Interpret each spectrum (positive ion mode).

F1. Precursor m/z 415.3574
83.0862(4.5%) (C6H11+)|88.1134(4.6%)|119.0848(29.9%) (C9H11+)|149.0234(13.5%)|151.0742(57.5%) (C9H11O2+)|165.0887(5.5%)|177.0897(16.5%) (C11H13O2+)|187.1127(3.8%) (C13H15O+)|191.1049(22.2%) (C12H15O2+)|205.1227(13.4%) (C13H17O2+)|302.1449(4.2%)|355.1075(4.6%)|397.3589(3.7%)|415.3560(100.0%) (C28H47O2+ (precursor))
Identity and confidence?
The ion is C28H47O2+. RT 5.1 min.
Candidates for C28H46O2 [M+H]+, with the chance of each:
- CC(C)=CCCC(C)CCCC(C)CCCC1(C)CCc2cc(O)c(C)c(C)c2O1 (0.15)
- CC(=CCCC(C)CCCC1(C)CCc2c(C)c(O)cc(C)c2O1)CCCC(C)C (0.08)
- CC(=CCC1=CC(=O)C(C)=C(C)C1=O)CCCC(C)CCCC(C)CCCC(C)C (0.07)
- other (0.70)

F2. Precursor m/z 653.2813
329.0960(3.5%)|352.9991(1.1%)|369.1818(0.7%)|385.1589(0.7%)|409.0616(3.5%)|485.0947(1.6%) (C24H16F3N2O6+ (C12H24 lost))|524.1974(0.6%)|541.1541(15.3%) (C28H24F3N2O6+ (C8H16 lost))|580.2645(1.0%)|593.1679(0.7%)|597.2180(34.3%) (C32H32F3N2O6+ (C4H8 lost))|636.3273(7.0%)|651.1703(0.7%)|653.2816(100.0%) (C36H40F3N2O6+ (precursor))
Best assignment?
The ion is best explained as C36H40F3N2O6+. RT 3.7 min.

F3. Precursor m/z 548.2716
124.9986(5.9%)|184.0720(87.2%)|186.0729(3.5%) (C6H13NNaO4+)|365.2740(2.3%)|407.2618(8.8%)|425.2672(3.1%)|445.2253(7.0%)|466.2198(2.9%)|487.2265(8.4%)|505.2324(67.9%) (C25H39NaO7P+ (C2H5N lost))|520.3354(3.1%)|530.3405(4.7%)|531.1891(2.5%)|548.2723(100.0%) (C27H44NNaO7P+ (precursor))
What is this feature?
The ion is C27H44NNaO7P+. Class: Glycerophospholipids. RT 1.3 min.

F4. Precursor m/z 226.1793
55.0613(21.9%)|67.0553(29.8%) (C5H7+ (C8H17NO2 lost))|79.0542(28.6%) (C6H7+ (C7H17NO2 lost))|81.0691(21.8%) (C6H9+ (C7H15NO2 lost))|107.0852(17.7%) (C8H11+ (C5H13NO2 lost))|121.1007(20.1%) (C9H13+ (C4H11NO2 lost))|131.0858(40.5%) (C10H11+ (C3H13NO2 lost))|147.1139(20.8%)|149.0950(22.0%) (C10H13O+ (C3H11NO lost))|173.1321(100.0%) (C13H17+ (2 H2O + NH3 lost))|191.1423(58.3%) (C13H19O+ (H2O + NH3 lost))|208.1709(20.2%)|209.1518(81.9%) (C13H21O2+ (NH3 lost))|226.1780(91.9%) (C13H24NO2+ (precursor))
Identity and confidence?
The ion is C13H24NO2+. RT 3.0 min.

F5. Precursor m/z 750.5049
146.9807(1.8%) (C2H5NaO4P+)|184.0732(2.8%)|496.3409(0.6%)|500.4837(1.5%) (C34H62NO+)|540.4774(15.5%)|541.4839(0.6%)|545.4556(2.6%)|567.4388(11.0%)|664.4707(7.2%)|691.4304(12.9%) (C37H65NaO8P+ (C3H9N lost))|698.5444(0.6%)|723.5428(3.2%)|748.1141(1.0%)|750.5032(100.0%) (C40H74NNaO8P+ (precursor))
What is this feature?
[M+Na]+ of PC 32:3, C40H74NO8P. RT 5.3 min.

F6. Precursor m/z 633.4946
88.1146(1.2%)|124.9984(0.7%)|184.0728(29.0%) (C5H15NO4P+)|309.2791(0.6%)|455.3414(1.4%)|456.3388(1.4%)|573.2684(1.6%)|573.3191(3.3%)|573.3934(1.6%)|573.4340(1.6%) (C31H62N2O5P+ (C3H8O lost))|575.4009(1.2%)|601.4745(2.4%)|615.5061(1.4%)|633.4932(100.0%) (C34H70N2O6P+ (precursor))
Identity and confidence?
Fragments are those of a sphingomyelin. Mass fits SM 29:1;O2, C34H69N2O6P, as [M+H]+. RT 4.0 min.

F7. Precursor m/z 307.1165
55.0552(7.0%) (C4H7+)|69.0344(3.9%)|79.0528(3.7%)|83.0496(13.8%) (C5H7O+)|107.0832(8.7%)|111.0424(10.5%)|133.0643(100.0%) (C9H9O+ (C7H10O5 lost))|135.0789(8.0%) (C9H11O+ (C7H8O5 lost))|151.0721(5.2%)|153.0906(3.9%)|157.0467(4.0%)|173.0453(5.5%) (C7H9O5+ (C9H10O lost))|289.2497(21.8%)|307.1153(76.4%) (C16H19O6+ (precursor))
What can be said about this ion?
The ion is C16H19O6+. RT 2.1 min.

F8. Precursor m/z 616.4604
89.0604(2.3%) (C4H9O2+)|104.1073(1.0%)|133.0857(5.3%) (C6H13O3+)|177.1108(2.9%) (C8H17O4+)|185.1868(1.8%)|229.2129(2.0%)|273.2429(1.6%) (C16H33O3+)|415.2536(1.0%) (C18H39O10+)|459.2747(6.2%)|534.3112(2.5%)|556.2697(3.5%)|599.4360(14.0%) (C30H63O11+ (NH3 lost))|614.4609(1.5%)|616.4600(100.0%) (C30H66NO11+ (precursor))
What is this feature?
Likely formula C30H62O11 ([M+NH4]+, ion C30H66NO11+). RT 1.1 min.
Candidates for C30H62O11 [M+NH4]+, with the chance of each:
- CCCCCCCCCCOCCOCCOCCOCCOCCOCCOCCOCCOCCOCCO (0.45)
- CCCCCCC(CCC)OCCOCCOCCOCCOCCOCCOCCOCCOCCOCCO (0.05)
- other (0.50)

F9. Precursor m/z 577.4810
121.1016(1.0%) (C9H13+)|123.1173(2.4%) (C9H15+)|147.1154(5.4%) (C11H15+)|165.1261(3.7%) (C11H17O+)|211.1331(1.3%) (C12H19O3+)|279.2304(2.6%) (C18H31O2+)|463.3784(1.1%) (C29H51O4+ (C7H14O lost))|519.3297(3.1%)|532.2732(1.0%)|532.3388(0.9%)|541.4595(1.4%) (C36H61O3+ (2 H2O lost))|559.4699(5.8%) (C36H63O4+ (H2O lost))|575.6115(2.0%)|577.4808(100.0%) (C36H65O5+ (precursor))
Which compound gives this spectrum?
Tentative composition C36H65O5+. RT 1.9 min.

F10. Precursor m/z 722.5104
131.0860(1.2%)|184.0724(21.0%) (C5H15NO4P+)|185.0757(7.5%)|186.0770(3.1%)|266.2845(1.6%) (C18H36N+)|359.2578(37.1%) (C23H35O3+)|361.2708(3.4%) (C23H37O3+)|362.2420(2.3%) (C18H37NO4P+)|364.2601(20.6%)|482.2644(1.9%) (C25H41NO6P+)|581.4909(8.4%) (C39H65O3+ (C2H8NO4P lost))|598.4864(1.2%)|704.5029(2.1%) (C41H71NO6P+ (H2O lost))|722.5114(100.0%) (C41H73NO7P+ (precursor))
What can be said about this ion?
The ion is C41H73NO7P+. Class: Glycerophospholipids. RT 6.4 min.

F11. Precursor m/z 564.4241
71.0878(2.5%)|89.0603(3.7%)|99.1174(3.0%)|102.9884(2.7%)|120.9954(38.0%) (C3H5O3S+)|167.1807(3.0%)|193.0159(20.4%) (C6H9O5S+)|211.0253(11.2%) (C6H11O6S+)|264.2657(7.5%)|289.1851(29.3%) (C18H27NS+•)|361.2045(14.1%)|379.2141(21.5%) (C18H35O6S+ (C12H27N lost))|547.4012(76.2%) (C30H59O6S+ (NH3 lost))|564.4289(100.0%) (C30H62NO6S+ (precursor))
What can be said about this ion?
The ion is C30H62NO6S+. RT 5.9 min.

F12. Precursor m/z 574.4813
149.0245(7.7%)|277.2144(17.3%) (C18H29O2+)|279.1546(13.5%)|279.2293(20.9%) (C18H31O2+)|293.2529(7.1%)|347.2638(4.1%)|373.3082(6.9%) (C25H41O2+)|391.2992(4.4%)|411.3528(6.7%)|473.3600(16.2%) (C30H49O4+ (C6H15N lost))|539.4290(3.8%)|539.4467(11.5%) (C36H59O3+ (H2O + NH3 lost))|556.4449(10.0%) (C36H60O4+•)|557.4537(100.0%) (C36H61O4+ (NH3 lost))
Which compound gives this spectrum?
The ion is C36H64NO4+. RT 3.6 min.

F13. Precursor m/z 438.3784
89.0604(15.4%)|133.0857(26.5%)|151.0972(3.2%)|177.1116(6.9%)|195.1222(3.5%)|239.1483(100.0%) (C10H23O6+ (C13H29N lost))|377.1970(1.1%)|378.2000(4.4%)|396.2108(1.2%)|421.3507(44.8%) (C23H49O6+ (NH3 lost))|438.3772(65.2%) (C23H52NO6+ (precursor))
Identity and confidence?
Likely formula C23H48O6 ([M+NH4]+, ion C23H52NO6+). Class: Organooxygen compounds. RT 2.2 min.
Candidates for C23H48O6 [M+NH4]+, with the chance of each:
- 2-[2-[2-[2-(2-tridecoxyethoxy)ethoxy]ethoxy]ethoxy]ethanol, CCCCCCCCCCCCCOCCOCCOCCOCCOCCO (0.20)
- CCCCCCCCCCCC(C)OCCOCCOCCOCCOCCO (in silico) (0.08)
- CC(C)CC(C)CCCC(C)CCOCCOCCOCCOCCOCCO (0.03)
- other (0.69)

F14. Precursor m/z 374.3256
55.0561(3.9%)|83.0860(5.2%) (C6H11+)|95.0849(5.6%) (C7H11+)|121.1007(11.5%) (C9H13+)|135.1158(12.3%) (C10H15+)|149.1308(5.4%)|163.1473(3.6%)|247.2404(28.4%) (C18H31+ (C3H13NO4 lost))|265.2510(70.5%) (C18H33O+ (C3H11NO3 lost))|283.2616(12.0%) (C18H35O2+ (C3H9NO2 lost))|326.3410(5.7%)|339.2875(94.7%) (C21H39O3+ (H2O + NH3 lost))|357.2988(100.0%) (C21H41O4+ (NH3 lost))|374.3238(13.3%) (C21H44NO4+ (precursor))
Best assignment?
[M+NH4]+ of MG 18:1, C21H40O4. RT 2.9 min.

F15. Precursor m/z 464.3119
88.1129(3.2%) (C5H14N+)|155.0063(1.1%)|161.1282(1.1%)|292.2978(18.4%) (C20H38N+ (C3H9O6P lost))|310.3092(11.8%) (C20H40NO+ (C3H7O5P lost))|383.3330(1.1%)|390.2712(1.4%)|401.3514(1.2%)|411.3237(1.9%)|429.3371(2.4%)|446.3020(8.3%) (C23H45NO5P+ (H2O lost))|446.3901(1.7%)|447.3481(1.6%)|464.3140(100.0%) (C23H47NO6P+ (precursor))
What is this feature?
[M+H]+ of LPE O-18:2, C23H46NO6P. RT 2.2 min.

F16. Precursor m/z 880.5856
184.0709(1.5%)|263.2345(1.1%)|264.2681(1.2%)|341.3026(1.1%)|521.5171(1.3%)|603.5320(100.0%) (C39H71O4+)|863.5609(11.2%) (C45H84O13P+ (NH3 lost))|880.5881(16.6%) (C45H87NO13P+ (precursor))
What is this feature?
Lipid: PI 36:2 (C45H83O13P, [M+NH4]+). Only the total of carbons and double bonds is known. RT 5.9 min.

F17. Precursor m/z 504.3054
104.1072(1.6%)|105.0703(2.1%) (C8H9+)|119.0841(3.2%) (C9H11+)|234.9383(1.6%)|289.2535(1.9%) (C20H33O+)|332.2942(3.9%) (C22H38NO+ (C3H9O6P lost))|363.2887(43.4%) (C23H39O3+ (C2H8NO4P lost))|443.2600(2.4%)|444.2802(1.5%)|445.2808(9.9%)|468.3900(3.2%)|486.2964(16.8%) (C25H45NO6P+ (H2O lost))|486.4032(1.9%)|504.3087(100.0%) (C25H47NO7P+ (precursor))
What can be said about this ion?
Lipid: LPE 20:3 (C25H46NO7P, [M+H]+). RT 1.7 min.

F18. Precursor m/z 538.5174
252.2686(6.4%) (C17H34N+)|256.2653(1.7%)|264.2678(94.2%) (C18H34N+)|282.2793(12.9%) (C18H36NO+)|490.4966(5.4%) (C33H64NO+ (CH4O2 lost))|502.4991(11.8%) (C34H64NO+ (2 H2O lost))|520.5084(100.0%) (C34H66NO2+ (H2O lost))|536.7382(1.1%)|538.5222(15.1%) (C34H68NO3+ (precursor))
Which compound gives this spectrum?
Cer 18:1;O2/16:0, C34H67NO3, [M+H]+; ceramide by its class-specific fragments. RT 5.9 min.

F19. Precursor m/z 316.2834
79.0541(1.1%)|83.0852(1.3%) (C6H11+)|87.0451(10.3%) (C4H7O2+)|88.0777(2.6%)|102.0905(1.7%) (C5H12NO+)|212.2398(2.0%)|230.2450(2.5%)|256.2615(31.3%) (C16H34NO+ (C2H4O2 lost))|256.9631(3.4%)|257.2696(1.2%)|267.2302(3.6%) (C17H31O2+ (CH7NO lost))|274.2742(2.1%) (C16H36NO2+ (C2H2O lost))|299.2577(4.8%) (C18H35O3+ (NH3 lost))|316.2837(100.0%) (C18H38NO3+ (precursor))
Best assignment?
The ion is C18H38NO3+. RT 2.1 min.
Candidates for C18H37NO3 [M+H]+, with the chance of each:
- 2-[dodecyl(2-hydroxyethyl)amino]ethyl acetate, CCCCCCCCCCCCN(CCO)CCOC(C)=O (0.26)
- other (0.74)

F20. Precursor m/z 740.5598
184.0724(21.3%) (C5H15NO4P+)|263.2354(1.4%)|557.5079(2.6%)|599.5032(100.0%) (C39H67O4+ (C3H12NO3P lost))|681.4995(4.2%)
Identity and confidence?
The ion is C42H79NO7P+. RT 6.1 min.

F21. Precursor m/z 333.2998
89.0589(28.1%)|109.1054(8.6%)|117.0690(8.9%)|149.0208(6.7%)|149.0579(3.4%)|151.0961(100.0%) (C6H15O4+ (C13H26 lost))|176.9870(7.3%)|299.2576(19.0%) (C18H35O3+ (CH6O lost))|333.3022(10.0%) (C19H41O4+ (precursor))
What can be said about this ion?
Likely formula C19H40O4 ([M+H]+, ion C19H41O4+). RT 2.2 min.
Candidates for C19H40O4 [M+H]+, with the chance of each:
- 2-[2-(2-tridecoxyethoxy)ethoxy]ethanol, CCCCCCCCCCCCCOCCOCCOCCO (0.46)
- 2-[2-[2-(11-methyldodecoxy)ethoxy]ethoxy]ethanol, CC(C)CCCCCCCCCCOCCOCCOCCO (0.04)
- other (0.50)

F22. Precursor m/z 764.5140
146.9805(2.4%) (C2H5NaO4P+)|184.0721(6.0%)|558.4835(1.9%)|559.4711(3.7%)|569.4533(3.1%)|581.4561(10.3%)|593.4487(3.0%)|623.4849(1.8%)|693.4419(2.7%) (C37H67NaO8P+ (C4H9N lost))|705.4448(11.6%) (C38H67NaO8P+ (C3H9N lost))|717.4414(3.1%)|752.5207(13.7%)|753.5279(4.4%)|764.5205(100.0%) (C41H76NNaO8P+ (precursor))
Which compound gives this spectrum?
Likely formula C41H76NO8P ([M+Na]+, ion C41H76NNaO8P+). RT 5.7 min.

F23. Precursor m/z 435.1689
82.9893(3.0%)|83.0484(3.3%) (C5H7O+)|117.0090(11.7%)|135.0188(2.3%)|135.1168(1.8%)|147.0192(11.3%) (C5H8O3P+)|159.0191(4.6%) (C6H8O3P+)|165.0304(24.9%) (C5H10O4P+)|183.0412(28.3%)|229.0018(76.5%) (C5H11O6P2+)|379.1069(14.0%) (C15H25O7P2+ (C4H8 lost))|417.1580(4.7%) (C19H31O6P2+ (H2O lost))|417.3358(3.1%)|435.1693(100.0%) (C19H33O7P2+ (precursor))
Annotation?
Likely formula C19H32O7P2 ([M+H]+, ion C19H33O7P2+). Class: Benzene and substituted derivatives. RT 1.9 min.
Candidates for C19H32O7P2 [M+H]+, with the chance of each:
- CC(C)(C)c1ccc(OP2OCC(CO)(COP(O)O)CO2)c(C(C)(C)C)c1 (in silico) (0.20)
- other (0.80)

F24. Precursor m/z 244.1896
55.0570(23.1%)|69.0714(18.9%)|81.0718(16.1%)|83.0866(25.4%) (C6H11+ (C7H15NO3 lost))|97.1024(14.9%)|101.0097(13.7%)|121.1009(17.0%) (C9H13+ (C4H13NO3 lost))|143.0545(13.8%)|163.1475(56.2%) (C12H19+ (CH7NO3 lost))|181.1574(50.8%) (C12H21O+ (CH5NO2 lost))|208.1699(30.1%) (C13H22NO+ (2 H2O lost))|226.1803(70.5%) (C13H24NO2+ (H2O lost))|227.1640(62.1%) (C13H23O3+ (NH3 lost))|244.1898(100.0%) (C13H26NO3+ (precursor))
What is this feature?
The ion is C13H26NO3+. Class: Fatty Acyls. RT 3.4 min.
Candidates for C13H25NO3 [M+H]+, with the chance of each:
- 13-amino-13-oxotridecanoic acid, NC(=O)CCCCCCCCCCCC(=O)O (in silico) (0.11)
- other (0.89)

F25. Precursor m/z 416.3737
70.0694(1.2%)|88.1128(1.2%)|114.0929(1.9%)|119.0839(1.9%)|119.0931(0.8%)|120.0905(1.3%)|132.1015(15.7%)|184.0746(1.6%)|297.2805(3.2%) (C19H37O2+ (C5H13NO2 lost))|311.2937(31.4%) (C20H39O2+ (C4H11NO2 lost))|367.3240(1.3%)|381.3374(7.9%) (C24H45O3+ (H2O + NH3 lost))|399.3440(6.9%) (C24H47O4+ (NH3 lost))|416.3729(100.0%) (C24H50NO4+ (precursor))
Best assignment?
Tentative composition C24H50NO4+. Class: Fatty Acyls. RT 4.0 min.

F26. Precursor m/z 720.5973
124.9995(2.2%)|184.0728(100.0%) (C5H15NO4P+)|185.0760(14.1%)|186.0774(10.9%)|187.0809(1.3%)|718.2482(2.0%)|720.5942(78.4%) (C40H83NO7P+ (precursor))
Annotation?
[M+H]+ of PC O-32:0, C40H82NO7P. RT 6.3 min.

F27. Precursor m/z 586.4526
89.0593(3.3%) (C4H9O2+)|133.0854(4.9%) (C6H13O3+)|177.1115(3.3%) (C8H17O4+)|221.1397(1.4%)|265.1640(1.1%) (C12H25O6+)|327.1979(1.2%)|371.2257(2.4%) (C16H35O9+)|415.2524(23.4%) (C18H39O10+ (C11H25N lost))|445.2331(1.8%)|504.3051(3.6%)|525.1854(1.1%)|527.2156(4.0%)|569.4268(7.6%) (C29H61O10+ (NH3 lost))|586.4508(100.0%) (C29H64NO10+ (precursor))
Annotation?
Likely formula C29H60O10 ([M+NH4]+, ion C29H64NO10+). Class: Organooxygen compounds. RT 1.3 min.
Candidates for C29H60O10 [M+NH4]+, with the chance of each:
- CCCCCCCCCCCOCCOCCOCCOCCOCCOCCOCCOCCOCCO (0.24)
- CCCCCCCCCC(C)OCCOCCOCCOCCOCCOCCOCCOCCOCCO (in silico) (0.05)
- other (0.71)

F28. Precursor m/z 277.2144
57.0720(4.2%)|98.9758(2.5%)|123.0429(1.1%)|157.0170(2.2%)|179.1060(17.7%) (C11H15O2+ (C7H14 lost))|221.1168(1.1%)|235.1694(100.0%) (C15H23O2+ (C3H6 lost))|277.2166(33.8%) (C18H29O2+ (precursor))
Annotation?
Likely formula C18H28O2 ([M+H]+, ion C18H29O2+). RT 5.3 min.

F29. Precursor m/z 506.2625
86.0983(1.0%)|104.1073(6.8%) (C5H14NO+)|124.9968(0.5%)|184.0723(1.8%)|447.1898(16.6%) (C19H37KO7P+ (C3H9N lost))|471.3429(1.7%)|488.3077(0.6%)|489.2065(0.9%)|489.3539(0.5%)|506.2633(100.0%) (C22H46KNO7P+ (precursor))
What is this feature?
[M+K]+ of LPC 14:0, C22H46NO7P. RT 1.1 min.

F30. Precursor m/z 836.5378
184.0732(5.8%) (C5H15NO4P+)|267.2711(1.1%)|341.3015(1.5%)|651.5341(100.0%)|653.5114(2.4%)|777.5174(2.0%)|818.5983(1.3%)|836.5419(64.5%) (C46H79NO10P+ (precursor))
Annotation?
The ion is C46H79NO10P+. RT 5.8 min.

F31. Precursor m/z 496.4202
89.0610(14.5%)|104.1079(1.5%)|133.0858(25.9%)|177.1118(13.6%)|184.0733(6.2%)|195.1217(3.2%)|221.1385(1.4%)|239.1482(3.7%)|283.1753(100.0%) (C12H27O7+)|478.3249(1.7%)|479.3935(25.5%) (C26H55O7+ (NH3 lost))|494.8268(1.3%)|496.4194(97.7%) (C26H58NO7+ (precursor))
Which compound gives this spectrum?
Likely formula C26H54O7 ([M+NH4]+, ion C26H58NO7+). Class: Organooxygen compounds. RT 2.5 min.
Candidates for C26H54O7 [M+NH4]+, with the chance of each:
- 3,6,9,12,15,18-Hexaoxadotriacontan-1-ol, CCCCCCCCCCCCCCOCCOCCOCCOCCOCCOCCO (0.30)
- CCCCCCCCCCCCC(C)OCCOCCOCCOCCOCCOCCO (in silico) (0.07)
- other (0.63)

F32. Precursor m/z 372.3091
81.0709(10.7%) (C6H9+)|95.0863(9.7%) (C7H11+)|109.1013(6.5%) (C8H13+)|121.1017(7.8%) (C9H13+)|133.1009(6.8%) (C10H13+)|161.1318(8.0%) (C12H17+)|163.1468(7.1%) (C12H19+)|175.1473(7.6%) (C13H19+ (C8H23NO4 lost))|245.2259(56.0%) (C18H29+ (C3H13NO4 lost))|263.2360(100.0%) (C18H31O+ (C3H11NO3 lost))|283.2628(19.1%) (C18H35O2+ (C3H7NO2 lost))|337.2727(61.8%) (C21H37O3+ (H2O + NH3 lost))|355.2833(39.2%) (C21H39O4+ (NH3 lost))|372.3103(24.2%) (C21H42NO4+ (precursor))
Best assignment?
[M+NH4]+ of MG 18:2, C21H38O4. RT 2.3 min.

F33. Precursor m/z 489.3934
131.0859(6.4%) (C10H11+)|137.0960(3.8%) (C9H13O+)|149.0948(6.9%) (C10H13O+)|165.0895(6.9%) (C10H13O2+)|177.0903(20.1%) (C11H13O2+)|191.1421(4.6%) (C13H19O+)|205.1253(2.9%)|233.1521(2.7%)|289.2121(4.6%)|331.2617(3.7%) (C22H35O2+ (C9H18O2 lost))|345.2764(2.7%)|359.2919(3.9%) (C24H39O2+ (C7H14O2 lost))|429.3712(77.9%) (C29H49O2+ (C2H4O2 lost))|489.3930(100.0%) (C31H53O4+ (precursor))
What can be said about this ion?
The ion is C31H53O4+. RT 5.7 min.

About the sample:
Study design: Serum lipidomics of patients with secondary progressive multiple sclerosis (SPMS) compared with benign multiple sclerosis (BMS). The aim is to find lipid biomarkers that distinguish SPMS from BMS. Pooled plasma, lipid standards and experiment pool runs serve as controls.
Preparation in this study: Serum lipid extraction.
Run details: method: LC-QTOF positive mode; run type: pooled QC
Project: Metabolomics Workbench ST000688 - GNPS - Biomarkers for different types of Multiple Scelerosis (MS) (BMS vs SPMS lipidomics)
